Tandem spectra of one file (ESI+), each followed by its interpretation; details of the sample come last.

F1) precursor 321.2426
81.0701   5 (C6H9+)
95.0857   10 (C7H11+)
107.0856   13 (C8H11+)
109.1014   16 (C8H13+)
121.1010   5 (C9H13+)
123.1171   11 (C9H15+ (C11H18O3 lost))
135.1170   6 (C10H15+ (C10H18O3 lost))
149.1328   26 (C11H17+ (C9H16O3 lost))
184.8892   17
205.1225   11 (C13H17O2+ (C7H16O lost))
219.1382   100 (C14H19O2+ (C6H14O lost))
247.1697   5 (C16H23O2+ (C4H10O lost))
257.2265   7 (C19H29+ (CH2O2 + H2O lost))
275.2369   6 (C19H31O+ (CH2O2 lost))
285.2214   13 (C20H29O+ (2 H2O lost))
303.1966   6
303.2325   23 (C20H31O2+ (H2O lost))
321.2413   10 (C20H33O3+ precursor)
-> The ion is C20H33O3+. (p = 1.00). Observed at 10.2 min.

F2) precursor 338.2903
81.0702   3
83.0856   2
85.0650   8 (C5H9O+)
85.1014   18 (C6H13+)
89.0599   100
107.0704   5 (C4H11O3+)
123.1168   6 (C9H15+)
133.0861   47
141.1275   15 (C9H17O+ (C8H23NO4 lost))
151.0968   7 (C6H15O4+ (C11H25NO lost))
171.1382   26 (C10H19O2+ (C7H21NO3 lost))
177.1125   10
195.1229   58 (C8H19O5+ (C9H21N lost))
215.2013   4
321.2640   53 (C17H37O5+ (NH3 lost))
-> C17H40NO5+; most likely C17H36O5 as [M+NH4]+. No structure assigned. Likely class: Organooxygen compounds. (p = 0.98). Observed at 9.9 min.
Possible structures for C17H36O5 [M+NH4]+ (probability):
  2-[2-[2-(2-nonoxyethoxy)ethoxy]ethoxy]ethanol, CCCCCCCCCOCCOCCOCCOCCO 34%
  2-[2-[2-[2-(7-methyloctoxy)ethoxy]ethoxy]ethoxy]ethanol, CC(C)CCCCCCOCCOCCOCCOCCO 6%
  other 60%

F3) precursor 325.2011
111.0440   4 (C6H7O2+)
115.0390   3
153.0546   8 (C8H9O3+ (C10H20O2 lost))
181.0495   5 (C9H9O4+ (C9H20O lost))
181.1223   3
191.1066   5 (C12H15O2+ (C6H14O3 lost))
209.1172   100 (C12H17O3+ (C6H12O2 lost))
219.1017   3
237.1122   96 (C13H17O4+ (C5H12O lost))
251.1277   3
269.1384   21 (C14H21O5+ (C4H8 lost))
293.1747   9 (C17H25O4+ (CH4O lost))
325.2010   6 (C18H29O5+ precursor)
-> Ion formula probably C18H29O5+. (p = 0.84). Observed at 10.0 min.

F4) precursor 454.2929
81.0702   8 (C6H9+)
85.1017   7 (C6H13+)
95.0855   5 (C7H11+)
97.1013   6 (C7H13+)
101.0597   4 (C5H9O2+)
117.8901   6
121.1022   5 (C9H13+)
155.0105   5 (C3H8O5P+)
165.1271   5 (C11H17O+)
167.0708   5 (C9H11O3+)
268.7585   5
282.2800   10 (C18H36NO+ (C3H9O6P lost))
284.0411   8
299.1507   5
313.2738   100 (C19H37O3+ (C2H8NO4P lost))
386.1815   40
393.2429   5
441.5221   5
-> Lipid: LPE 16:0 (C21H44NO7P, [M+H]+). Branching and the place of the chain on the backbone are not determined. Observed at 10.0 min.

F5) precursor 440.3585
83.0856   3
85.1014   20 (C6H13+)
87.0440   3
89.0599   100 (C4H9O2+)
90.9768   3
117.0912   3
133.0861   52 (C6H13O3+)
141.1637   3
151.0972   2
177.1124   16 (C8H17O4+)
185.1905   3
195.1232   3
221.1391   3
229.2175   11
239.1484   4
273.2432   4
283.1756   23 (C12H27O7+ (C10H23N lost))
423.3319   24 (C22H47O7+ (NH3 lost))
-> C22H50NO7+; most likely C22H46O7 as [M+NH4]+. No structure assigned. Likely class: Organooxygen compounds. (p = 0.99). Observed at 10.2 min.
Possible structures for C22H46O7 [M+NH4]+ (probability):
  CCCCCCCCCCOCCOCCOCCOCCOCCOCCO 45%
  CC(C)CCCCCCCOCCOCCOCCOCCOCCOCCO 6%
  other 49%

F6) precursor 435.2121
115.0755   20 (C6H11O2+)
146.9819   27 (C2H5NaO4P+)
203.0446   6 (C6H13NaO4P+)
221.0553   9 (C6H15NaO5P+)
321.1440   100 (C12H27NaO6P+ (C6H10O2 lost))
435.2128   8 (C18H37NaO8P+ precursor)
-> C18H37NaO8P+; most likely C18H37O8P as [M+Na]+. No structure assigned. Likely class: Organic phosphoric acids and derivatives. (p = 0.98). Observed at 10.1 min.
Possible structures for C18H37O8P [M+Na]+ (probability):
  bis(2-butoxyethyl) 2-(4-oxobutoxy)ethyl phosphate, CCCCOCCOP(=O)(OCCOCCCC)OCCOCCCC=O 11%
  CCCCOCCOP(=O)(OCCOCCCC)OCCOC(=O)CCC (in silico) 8%
  CCCCOCCOP(=O)(OCCOCCCC)OCCOC(=O)C(C)C (in silico) 3%
  other 78%

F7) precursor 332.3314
91.0544   38 (C7H7+)
119.0858   1
240.2689   24 (C16H34N+ (C7H8 lost))
332.3317   100 (C23H42N+ precursor)
-> [M]+ of C23H42N: Benzyl-dimethyl-tetradecylammonium, CCCCCCCCCCCCCC[N+](C)(C)Cc1ccccc1, or an isomer much like it. Likely class: Benzene and substituted derivatives. (p = 0.99). Observed at 10.2 min.
Possible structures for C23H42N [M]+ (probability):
  Benzyl-dimethyl-tetradecylammonium, CCCCCCCCCCCCCC[N+](C)(C)Cc1ccccc1 99%
  other 1%

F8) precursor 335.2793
83.0858   3
85.1014   24 (C6H13+)
89.0599   100
107.0704   5 (C4H11O3+)
133.0862   38
151.0965   5 (C6H15O4+ (C12H24O lost))
177.1124   7
195.1230   24 (C8H19O5+ (C10H20 lost))
-> C18H39O5+; most likely C18H38O5 as [M+H]+. No structure assigned. Likely class: Organooxygen compounds. (p = 0.98). Observed at 10.3 min.
Possible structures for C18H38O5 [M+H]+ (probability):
  2-[2-[2-(2-decoxyethoxy)ethoxy]ethoxy]ethanol, CCCCCCCCCCOCCOCCOCCOCCO 44%
  2-[2-[2-[2-(8-methylnonoxy)ethoxy]ethoxy]ethoxy]ethanol, CC(C)CCCCCCCOCCOCCOCCOCCO 4%
  2-[2-[2-[2-(3-methylnonoxy)ethoxy]ethoxy]ethoxy]ethanol, CCCCCCC(C)CCOCCOCCOCCOCCO 3%
  other 49%

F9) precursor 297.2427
80.9480   11
81.0702   12 (C6H9+)
83.0857   12 (C6H11+)
95.0857   35 (C7H11+)
107.0859   20 (C8H11+ (C10H22O3 lost))
109.1013   76 (C8H13+ (C10H20O3 lost))
121.1016   22 (C9H13+ (C9H20O3 lost))
123.1171   21 (C9H15+ (C9H18O3 lost))
135.1170   12 (C10H15+ (C8H18O3 lost))
137.0963   38 (C9H13O+ (C9H20O2 lost))
137.1324   13 (C10H17+ (C8H16O3 lost))
139.1118   13 (C9H15O+ (C9H18O2 lost))
149.1327   31 (C11H17+ (C7H16O3 lost))
151.1120   12 (C10H15O+ (C8H18O2 lost))
151.1483   14 (C11H19+ (C7H14O3 lost))
233.2268   19 (C17H29+ (CH2O2 + H2O lost))
261.2218   20 (C18H29O+ (2 H2O lost))
279.2324   100 (C18H31O2+ (H2O lost))
-> The ion is C18H33O3+. (p = 1.00). Observed at 10.2 min.

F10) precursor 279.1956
119.0856   3
131.0856   3
145.1013   18 (C11H13+ (C6H14O3 lost))
149.0234   3
159.1171   17 (C12H15+ (C5H12O3 lost))
163.1120   2
191.1068   12 (C12H15O2+ (C5H12O lost))
201.1640   20 (C15H21+ (C2H6O3 lost))
205.1226   8 (C13H17O2+ (C4H10O lost))
219.1747   6 (C15H23O+ (C2H4O2 lost))
247.1696   100 (C16H23O2+ (CH4O lost))
279.1964   4 (C17H27O3+ precursor)
-> The ion is C17H27O3+. (p = 1.00). Observed at 10.3 min.

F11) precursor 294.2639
85.1014   20 (C6H13+)
89.0599   100
107.0704   5 (C4H11O3+ (C11H25NO lost))
133.0861   33
151.0967   81 (C6H15O4+ (C9H21N lost))
215.2008   4
221.1174   3
277.2378   32 (C15H33O4+ (NH3 lost))
-> C15H36NO4+; most likely C15H32O4 as [M+NH4]+. No structure assigned. Likely class: Organooxygen compounds. (p = 0.99). Observed at 9.9 min.
Possible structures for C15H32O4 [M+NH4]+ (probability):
  2-[2-(2-nonoxyethoxy)ethoxy]ethanol, CCCCCCCCCOCCOCCOCCO 45%
  2-[2-[2-(7-methyloctoxy)ethoxy]ethoxy]ethanol, CC(C)CCCCCCOCCOCCOCCO 4%
  other 51%

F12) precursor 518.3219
86.0966   12 (C5H12N+)
104.1071   100 (C5H14NO+)
146.9818   15 (C2H5NaO4P+)
313.2734   10 (C19H37O3+)
459.2486   59 (C21H41NaO7P+ (C3H9N lost))
518.3225   18 (C24H50NNaO7P+ precursor)
-> C24H50NO7P, seen as [M+Na]+: LPC 16:0. The spectrum gives chain length, not branching or attachment site. Compound class: lysophosphatidylcholine. Observed at 10.1 min.

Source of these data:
Source given for the study: Ocean Environmental Samples
Acquired on: Q Exactive
Method: Q Exactive LC-MS
Dataset: 220420 PlumesBlooms EnvMetabOrbi
